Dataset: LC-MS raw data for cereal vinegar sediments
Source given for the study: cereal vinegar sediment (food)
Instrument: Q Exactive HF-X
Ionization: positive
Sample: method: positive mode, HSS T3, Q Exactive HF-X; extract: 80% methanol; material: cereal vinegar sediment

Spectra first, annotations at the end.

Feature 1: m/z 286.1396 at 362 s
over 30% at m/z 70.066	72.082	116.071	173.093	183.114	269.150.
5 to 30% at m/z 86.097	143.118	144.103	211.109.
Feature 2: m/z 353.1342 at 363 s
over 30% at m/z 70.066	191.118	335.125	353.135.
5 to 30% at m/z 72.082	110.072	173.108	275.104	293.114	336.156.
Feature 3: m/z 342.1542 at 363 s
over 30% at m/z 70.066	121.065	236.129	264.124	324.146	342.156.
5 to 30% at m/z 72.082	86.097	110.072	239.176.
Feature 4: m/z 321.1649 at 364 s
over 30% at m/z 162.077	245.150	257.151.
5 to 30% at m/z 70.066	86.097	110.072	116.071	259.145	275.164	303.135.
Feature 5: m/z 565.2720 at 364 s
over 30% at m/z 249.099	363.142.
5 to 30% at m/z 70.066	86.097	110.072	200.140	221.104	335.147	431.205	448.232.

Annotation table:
1 (286.1396): Ion C12H20N3O5+, likely [M+H]+ of C12H19N3O5; structure open.
Assigned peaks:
  211.109 C10H15N2O3+ (C2H5NO2 lost)
  183.114 C9H15N2O2+
  173.093 C7H13N2O3+
  144.103 C7H14NO2+
  143.118 C7H15N2O+
  116.071 C5H10NO2+
  86.097 C5H12N+
  72.082 C4H10N+
  70.066 C4H8N+
2 (353.1342): Tentative composition C16H21N2O7+.
Assigned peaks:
  353.135 C16H21N2O7+ precursor
  335.125 C16H19N2O6+ (H2O lost)
  293.114 C14H17N2O5+ (C2H4O2 lost)
  275.104 C14H15N2O4+ (C2H6O3 lost)
  191.118 C11H15N2O+
  173.108 C11H13N2+
  72.082 C4H10N+
  70.066 C4H8N+
3 (342.1542): Formula only (level 4): C16H23NO7, [M+H]+.
Assigned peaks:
  342.156 C16H24NO7+ precursor
  324.146 C16H22NO6+ (H2O lost)
  264.124 C14H18NO4+ (C2H6O3 lost)
  236.129 C13H18NO3+
  121.065 C8H9O+
  86.097 C5H12N+
  72.082 C4H10N+
  70.066 C4H8N+
4 (321.1649): Ion C13H25N2O7+, likely [M+H]+ of C13H24N2O7; structure open. Likely class: Carboxylic acids and derivatives. Estimated probability 0.96.
Assigned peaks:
  257.151 C12H21N2O4+ (CH2O2 + H2O lost)
  245.150 C11H21N2O4+ (C2H4O3 lost)
  162.077 C6H12NO4+
  116.071 C5H10NO2+
  86.097 C5H12N+
  70.066 C4H8N+
5 (565.2720): Ion C24H37N8O8+, likely [M+H]+ of C24H36N8O8; structure open. Estimated probability 0.98.
Assigned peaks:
  448.232 C20H30N7O5+
  431.205 C20H27N6O5+
  363.142 C15H19N6O5+
  221.104 C10H13N4O2+
  200.140 C9H18N3O2+
  110.072 C5H8N3+
  86.097 C5H12N+
  70.066 C4H8N+
